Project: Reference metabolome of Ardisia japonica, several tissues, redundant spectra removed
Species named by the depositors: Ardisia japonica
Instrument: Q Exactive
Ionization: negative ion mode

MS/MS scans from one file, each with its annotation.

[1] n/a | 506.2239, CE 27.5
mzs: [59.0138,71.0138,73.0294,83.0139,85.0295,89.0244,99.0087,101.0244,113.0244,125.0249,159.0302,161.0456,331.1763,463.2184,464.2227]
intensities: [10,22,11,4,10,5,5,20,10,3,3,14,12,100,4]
ann: ["C2H3O2-","C3H3O2-","C3H5O2-",null,"C4H5O2-","C3H5O3-","C4H3O3-","C4H5O3-","C5H5O3-",null,null,"C6H9O5-","C16H27O7-","C21H35O11-",null]
Tentative composition C22H36NO12-.

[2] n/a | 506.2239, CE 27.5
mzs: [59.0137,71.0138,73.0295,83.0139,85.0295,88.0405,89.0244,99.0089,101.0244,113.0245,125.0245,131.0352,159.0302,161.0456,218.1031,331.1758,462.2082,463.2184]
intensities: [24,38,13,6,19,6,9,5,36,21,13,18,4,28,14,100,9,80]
ann: ["C2H3O2-","C3H3O2-","C3H5O2-","C4H3O2-","C4H5O2-","C3H6NO2-","C3H5O3-","C4H3O3-","C4H5O3-","C5H5O3-","C6H5O3-","C5H7O4-","C6H7O5-","C6H9O5-","C9H16NO5-","C16H27O7-",null,"C21H35O11-"]
Tentative composition C22H36NO12-.

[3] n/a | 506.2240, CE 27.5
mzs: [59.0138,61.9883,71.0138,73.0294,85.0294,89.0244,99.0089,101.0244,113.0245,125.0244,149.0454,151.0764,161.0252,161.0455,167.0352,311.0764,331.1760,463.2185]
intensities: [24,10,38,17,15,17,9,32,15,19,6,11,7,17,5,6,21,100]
ann: ["C2H3O2-",null,"C3H3O2-","C3H5O2-","C4H5O2-","C3H5O3-","C4H3O3-","C4H5O3-","C5H5O3-","C6H5O3-","C5H9O5-","C9H11O2-","C9H5O3-","C6H9O5-","C8H7O4-",null,"C16H27O7-","C21H35O11-"]
Tentative composition C22H36NO12-.

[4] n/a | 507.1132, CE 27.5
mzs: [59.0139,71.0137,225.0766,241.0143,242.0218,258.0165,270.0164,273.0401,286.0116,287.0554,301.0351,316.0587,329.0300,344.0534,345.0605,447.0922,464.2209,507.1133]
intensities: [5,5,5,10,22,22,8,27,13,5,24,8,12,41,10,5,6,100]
ann: ["C2H3O2-","C3H3O2-","C11H13O5-",null,null,null,null,"C14H9O6-",null,"C15H11O6-","C15H9O7-","C16H12O7-•","C16H9O8-","C17H12O8-•",null,"C21H19O11-",null,"C23H23O13- (precursor)"]
Ion formula C23H23O13-; adduct and structure open. Likely class: Flavonoids.

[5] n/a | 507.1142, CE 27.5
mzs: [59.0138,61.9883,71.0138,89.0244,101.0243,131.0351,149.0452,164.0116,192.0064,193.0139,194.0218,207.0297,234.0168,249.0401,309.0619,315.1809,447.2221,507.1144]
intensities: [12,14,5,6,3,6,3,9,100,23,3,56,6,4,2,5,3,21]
ann: ["C2H3O2-",null,"C3H3O2-","C3H5O3-",null,"C5H7O4-",null,null,null,"C9H5O5-",null,"C10H7O5-",null,"C12H9O6-",null,null,null,"C23H23O13- (precursor)"]
Ion formula C23H23O13-; adduct and structure open.

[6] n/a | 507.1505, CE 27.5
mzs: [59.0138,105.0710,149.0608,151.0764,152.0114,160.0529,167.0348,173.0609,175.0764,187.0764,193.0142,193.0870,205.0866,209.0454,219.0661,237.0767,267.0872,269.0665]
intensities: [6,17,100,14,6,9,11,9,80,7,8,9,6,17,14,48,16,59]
ann: ["C2H3O2-","C8H9-","C9H9O2-","C9H11O2-",null,null,"C8H7O4-","C11H9O2-","C11H11O2-","C12H11O2-","C9H5O5-","C11H13O3-","C12H13O3-","C10H9O5-","C12H11O4-","C12H13O5-","C13H15O6-","C12H13O7-"]
Ion formula C24H27O12-; adduct and structure open.

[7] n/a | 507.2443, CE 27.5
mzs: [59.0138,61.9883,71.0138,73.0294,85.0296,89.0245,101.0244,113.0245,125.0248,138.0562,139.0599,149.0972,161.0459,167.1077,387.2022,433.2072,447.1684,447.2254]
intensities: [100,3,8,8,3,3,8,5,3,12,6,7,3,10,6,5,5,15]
ann: ["C2H3O2-",null,"C3H3O2-","C3H5O2-",null,null,"C4H5O3-","C5H5O3-",null,null,null,"C10H13O-",null,"C10H15O2-","C19H31O8-","C20H33O10-",null,null]
Ion formula C23H39O12-; adduct and structure open.

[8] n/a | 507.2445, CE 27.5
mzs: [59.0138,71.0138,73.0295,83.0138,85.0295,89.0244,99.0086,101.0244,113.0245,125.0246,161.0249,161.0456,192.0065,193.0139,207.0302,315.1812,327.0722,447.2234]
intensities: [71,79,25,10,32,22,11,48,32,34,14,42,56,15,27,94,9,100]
ann: ["C2H3O2-","C3H3O2-","C3H5O2-","C4H3O2-","C4H5O2-","C3H5O3-","C4H3O3-","C4H5O3-","C5H5O3-","C6H5O3-","C9H5O3-","C6H9O5-",null,"C9H5O5-","C10H7O5-","C16H27O6-",null,"C21H35O10-"]
Ion formula C23H39O12-; adduct and structure open. Likely class: Prenol lipids.

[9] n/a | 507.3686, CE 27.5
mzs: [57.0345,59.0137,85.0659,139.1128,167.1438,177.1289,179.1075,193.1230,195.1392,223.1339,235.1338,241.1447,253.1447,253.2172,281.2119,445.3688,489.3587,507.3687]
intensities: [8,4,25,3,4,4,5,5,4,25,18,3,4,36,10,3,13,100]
ann: ["C3H5O-","C2H3O2-","C5H9O-","C9H15O-","C11H19O-","C12H17O-","C11H15O2-","C12H17O2-","C12H19O2-","C13H19O3-","C14H19O3-","C13H21O4-","C14H21O4-","C16H29O2-","C17H29O3-","C29H49O3-","C30H49O5-","C30H51O6- (precursor)"]
Likely formula C30H52O6 ([M-H]-, ion C30H51O6-).

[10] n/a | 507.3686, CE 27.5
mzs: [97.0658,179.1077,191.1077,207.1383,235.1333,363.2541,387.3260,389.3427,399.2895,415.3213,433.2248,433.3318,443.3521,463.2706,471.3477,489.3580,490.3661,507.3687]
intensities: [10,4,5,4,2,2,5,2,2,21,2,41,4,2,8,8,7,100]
ann: ["C6H9O-","C11H15O2-","C12H15O2-","C13H19O2-","C14H19O3-","C22H35O4-","C26H43O2-","C26H45O2-",null,"C27H43O3-",null,"C27H45O4-","C29H47O3-",null,"C30H47O4-","C30H49O5-","C30H50O5-•","C30H51O6- (precursor)"]
Ion formula C30H51O6-; adduct and structure open.

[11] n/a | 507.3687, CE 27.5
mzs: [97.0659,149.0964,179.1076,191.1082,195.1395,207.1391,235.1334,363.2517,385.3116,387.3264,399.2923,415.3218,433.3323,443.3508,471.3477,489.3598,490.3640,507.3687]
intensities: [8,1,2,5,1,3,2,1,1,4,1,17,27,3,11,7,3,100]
ann: ["C6H9O-","C10H13O-","C11H15O2-","C12H15O2-","C12H19O2-","C13H19O2-","C14H19O3-",null,"C26H41O2-","C26H43O2-",null,"C27H43O3-","C27H45O4-",null,"C30H47O4-","C30H49O5-",null,"C30H51O6- (precursor)"]
Ion formula C30H51O6-; adduct and structure open.

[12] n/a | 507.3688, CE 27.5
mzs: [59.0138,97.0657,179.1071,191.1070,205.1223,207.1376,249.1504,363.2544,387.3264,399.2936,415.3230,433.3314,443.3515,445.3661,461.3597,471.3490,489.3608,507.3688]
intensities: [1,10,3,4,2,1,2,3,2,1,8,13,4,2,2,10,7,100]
ann: ["C2H3O2-","C6H9O-","C11H15O2-","C12H15O2-",null,null,"C15H21O3-","C22H35O4-","C26H43O2-",null,"C27H43O3-","C27H45O4-",null,null,null,"C30H47O4-",null,"C30H51O6- (precursor)"]
Ion formula C30H51O6-; adduct and structure open.

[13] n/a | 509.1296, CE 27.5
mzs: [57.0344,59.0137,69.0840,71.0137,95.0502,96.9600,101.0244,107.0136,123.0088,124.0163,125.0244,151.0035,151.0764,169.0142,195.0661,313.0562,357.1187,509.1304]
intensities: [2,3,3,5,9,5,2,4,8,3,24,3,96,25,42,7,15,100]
ann: [null,null,null,"C3H3O2-","C6H7O-",null,null,null,null,null,"C6H5O3-",null,"C9H11O2-","C7H5O5-","C10H11O4-","C13H13O9-","C16H21O9-","C23H25O13- (precursor)"]
Likely formula C23H26O13 ([M-H]-, ion C23H25O13-). Likely class: Organooxygen compounds.

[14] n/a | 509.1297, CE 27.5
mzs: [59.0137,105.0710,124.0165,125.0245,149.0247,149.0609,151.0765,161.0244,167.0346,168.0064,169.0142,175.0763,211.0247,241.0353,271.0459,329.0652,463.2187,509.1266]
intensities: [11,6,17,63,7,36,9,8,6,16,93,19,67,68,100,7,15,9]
ann: ["C2H3O2-","C8H9-","C6H4O3-•","C6H5O3-","C8H5O3-","C9H9O2-","C9H11O2-","C9H5O3-","C8H7O4-","C7H4O5-•","C7H5O5-","C11H11O2-","C9H7O6-","C10H9O7-","C11H11O8-",null,null,"C23H25O13- (precursor)"]
Likely formula C23H26O13 ([M-H]-, ion C23H25O13-).
Chance of each structure for C23H26O13 [M-H]-: COc1cc(C2OC3C(OC2CO)OC(COC(=O)c2cc(O)c(O)c(O)c2)C(O)C3O)ccc1O 12% | not listed 88%

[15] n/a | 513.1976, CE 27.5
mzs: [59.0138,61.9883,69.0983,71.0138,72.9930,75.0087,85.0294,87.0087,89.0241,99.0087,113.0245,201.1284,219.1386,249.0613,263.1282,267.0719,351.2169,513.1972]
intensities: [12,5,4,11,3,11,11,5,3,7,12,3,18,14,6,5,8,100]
ann: ["C2H3O2-",null,null,"C3H3O2-","C2HO3-","C2H3O3-","C4H5O2-","C3H3O3-","C3H5O3-","C4H3O3-","C5H5O3-","C14H17O-","C14H19O2-","C9H13O8-","C15H19O4-","C9H15O9-","C20H31O5-","C24H33O12- (precursor)"]
Ion formula C24H33O12-; adduct and structure open. Likely class: Prenol lipids.

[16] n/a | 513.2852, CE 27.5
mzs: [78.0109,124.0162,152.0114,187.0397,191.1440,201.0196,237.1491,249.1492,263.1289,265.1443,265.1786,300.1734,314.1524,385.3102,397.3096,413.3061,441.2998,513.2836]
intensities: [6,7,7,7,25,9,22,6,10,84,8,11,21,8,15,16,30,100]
ann: [null,null,null,"C11H7O3-","C13H19O-",null,"C14H21O3-","C15H21O3-","C15H19O4-","C15H21O4-",null,"C19H24O3-•","C19H22O4-•",null,null,"C27H41O3-","C28H41O4-","C30H41O7- (precursor)"]
Likely formula C30H42O7 ([M-H]-, ion C30H41O7-).

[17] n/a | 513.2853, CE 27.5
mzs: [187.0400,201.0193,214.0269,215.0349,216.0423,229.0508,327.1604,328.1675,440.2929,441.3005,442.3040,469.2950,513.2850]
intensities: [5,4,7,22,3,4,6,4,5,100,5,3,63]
ann: ["C11H7O3-",null,null,"C12H7O4-",null,null,"C20H23O4-",null,null,"C28H41O4-",null,null,"C30H41O7- (precursor)"]
Likely formula C30H42O7 ([M-H]-, ion C30H41O7-).

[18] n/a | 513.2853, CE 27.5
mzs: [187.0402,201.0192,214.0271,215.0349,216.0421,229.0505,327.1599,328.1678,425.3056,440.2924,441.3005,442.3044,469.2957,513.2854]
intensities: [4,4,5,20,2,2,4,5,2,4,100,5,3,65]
ann: ["C11H7O3-",null,null,"C12H7O4-",null,null,"C20H23O4-",null,null,null,"C28H41O4-",null,null,"C30H41O7- (precursor)"]
Likely formula C30H42O7 ([M-H]-, ion C30H41O7-).

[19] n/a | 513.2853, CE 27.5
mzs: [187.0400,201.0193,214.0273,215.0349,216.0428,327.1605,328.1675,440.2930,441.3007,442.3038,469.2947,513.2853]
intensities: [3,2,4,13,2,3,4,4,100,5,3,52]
ann: [null,null,null,"C12H7O4-",null,null,null,null,"C28H41O4-",null,null,"C30H41O7- (precursor)"]
Likely formula C30H42O7 ([M-H]-, ion C30H41O7-).

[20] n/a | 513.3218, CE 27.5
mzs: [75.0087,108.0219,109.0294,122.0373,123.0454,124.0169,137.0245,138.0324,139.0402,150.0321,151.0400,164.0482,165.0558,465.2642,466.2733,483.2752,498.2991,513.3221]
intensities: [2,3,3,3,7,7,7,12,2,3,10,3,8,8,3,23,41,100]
ann: ["C2H3O3-",null,"C6H5O2-",null,"C7H7O2-","C6H4O3-•","C7H5O3-","C7H6O3-•","C7H7O3-",null,"C8H7O3-",null,"C9H9O3-","C29H37O5-",null,"C29H39O6-","C30H42O6-•","C31H45O6- (precursor)"]
Likely formula C31H46O6 ([M-H]-, ion C31H45O6-).

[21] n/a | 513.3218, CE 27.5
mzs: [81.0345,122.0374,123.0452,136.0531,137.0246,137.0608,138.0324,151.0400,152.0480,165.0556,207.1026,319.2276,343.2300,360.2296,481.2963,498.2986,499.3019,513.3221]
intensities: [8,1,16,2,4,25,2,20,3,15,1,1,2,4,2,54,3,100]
ann: ["C5H5O-",null,"C7H7O2-",null,"C7H5O3-","C8H9O2-",null,"C8H7O3-",null,"C9H9O3-",null,null,null,null,"C30H41O5-","C30H42O6-•",null,"C31H45O6- (precursor)"]
Likely formula C31H46O6 ([M-H]-, ion C31H45O6-).

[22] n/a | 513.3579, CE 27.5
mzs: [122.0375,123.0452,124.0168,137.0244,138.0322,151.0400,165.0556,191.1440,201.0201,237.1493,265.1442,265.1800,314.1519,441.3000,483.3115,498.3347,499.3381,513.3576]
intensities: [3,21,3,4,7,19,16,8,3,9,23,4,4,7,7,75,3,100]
ann: [null,"C7H7O2-",null,"C7H5O3-",null,"C8H7O3-","C9H9O3-","C13H19O-",null,"C14H21O3-","C15H21O4-",null,null,"C28H41O4-","C30H43O5-","C31H46O5-•",null,"C32H49O5- (precursor)"]
Likely formula C32H50O5 ([M-H]-, ion C32H49O5-).

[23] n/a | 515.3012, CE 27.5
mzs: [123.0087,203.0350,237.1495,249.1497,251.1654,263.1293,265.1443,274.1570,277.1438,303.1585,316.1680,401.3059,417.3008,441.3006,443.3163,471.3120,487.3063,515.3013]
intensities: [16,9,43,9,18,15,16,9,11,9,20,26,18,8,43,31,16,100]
ann: [null,"C11H7O4-","C14H21O3-","C15H21O3-","C15H23O3-","C15H19O4-","C15H21O4-","C17H22O3-•","C16H21O4-",null,"C19H24O4-•","C26H41O3-","C26H41O4-","C28H41O4-","C28H43O4-","C29H43O5-","C29H43O6-","C30H43O7- (precursor)"]
Likely formula C30H44O7 ([M-H]-, ion C30H43O7-).

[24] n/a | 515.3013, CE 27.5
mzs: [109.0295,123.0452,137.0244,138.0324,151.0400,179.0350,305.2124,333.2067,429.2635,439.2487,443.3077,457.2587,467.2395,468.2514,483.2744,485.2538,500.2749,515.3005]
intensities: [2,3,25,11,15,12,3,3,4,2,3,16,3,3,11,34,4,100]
ann: ["C6H5O2-","C7H7O2-","C7H5O3-","C7H6O3-•","C8H7O3-","C9H7O4-","C19H29O3-","C20H29O4-","C26H37O5-","C27H35O5-",null,"C27H37O6-",null,null,"C29H39O6-","C28H37O7-",null,"C30H43O7- (precursor)"]
Likely formula C30H44O7 ([M-H]-, ion C30H43O7-).

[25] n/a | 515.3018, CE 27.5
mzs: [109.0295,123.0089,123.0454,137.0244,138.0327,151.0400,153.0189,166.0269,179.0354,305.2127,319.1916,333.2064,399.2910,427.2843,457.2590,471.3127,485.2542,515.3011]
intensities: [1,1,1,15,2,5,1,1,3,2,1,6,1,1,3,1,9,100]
ann: ["C6H5O2-",null,"C7H7O2-","C7H5O3-","C7H6O3-•","C8H7O3-","C7H5O4-",null,"C9H7O4-","C19H29O3-","C19H27O4-","C20H29O4-","C26H39O3-","C27H39O4-","C27H37O6-","C29H43O5-","C28H37O7-","C30H43O7- (precursor)"]
Likely formula C30H44O7 ([M-H]-, ion C30H43O7-).

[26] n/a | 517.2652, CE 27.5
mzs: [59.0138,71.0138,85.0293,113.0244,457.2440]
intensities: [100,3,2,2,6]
ann: ["C2H3O2-",null,null,null,"C23H37O9-"]
Ion formula C25H41O11-; adduct and structure open.

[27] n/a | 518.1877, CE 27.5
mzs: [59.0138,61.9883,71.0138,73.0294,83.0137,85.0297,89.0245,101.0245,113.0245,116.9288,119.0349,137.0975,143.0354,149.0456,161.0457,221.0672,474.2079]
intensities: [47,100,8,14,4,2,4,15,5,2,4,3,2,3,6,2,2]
ann: ["C2H3O2-",null,"C3H3O2-","C3H5O2-",null,null,"C3H5O3-","C4H5O3-","C5H5O3-",null,null,null,null,null,"C6H9O5-",null,null]
Tentative composition C22H32NO13-.

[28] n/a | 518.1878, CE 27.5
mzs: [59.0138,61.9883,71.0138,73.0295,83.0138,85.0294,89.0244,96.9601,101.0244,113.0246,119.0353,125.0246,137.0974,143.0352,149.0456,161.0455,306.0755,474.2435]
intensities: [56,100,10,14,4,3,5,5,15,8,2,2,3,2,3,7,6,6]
ann: ["C2H3O2-",null,"C3H3O2-","C3H5O2-",null,null,"C3H5O3-",null,"C4H5O3-","C5H5O3-",null,null,null,null,null,"C6H9O5-",null,null]
Tentative composition C22H32NO13-.

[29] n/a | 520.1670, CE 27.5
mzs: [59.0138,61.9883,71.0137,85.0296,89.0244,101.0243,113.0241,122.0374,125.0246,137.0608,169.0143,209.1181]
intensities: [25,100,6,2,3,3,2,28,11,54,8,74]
ann: ["C2H3O2-",null,"C3H3O2-",null,null,null,null,"C7H6O2-•","C6H5O3-","C8H9O2-","C7H5O5-","C12H17O3-"]
Precursor ion composition C21H30NO14-; no structure assigned.
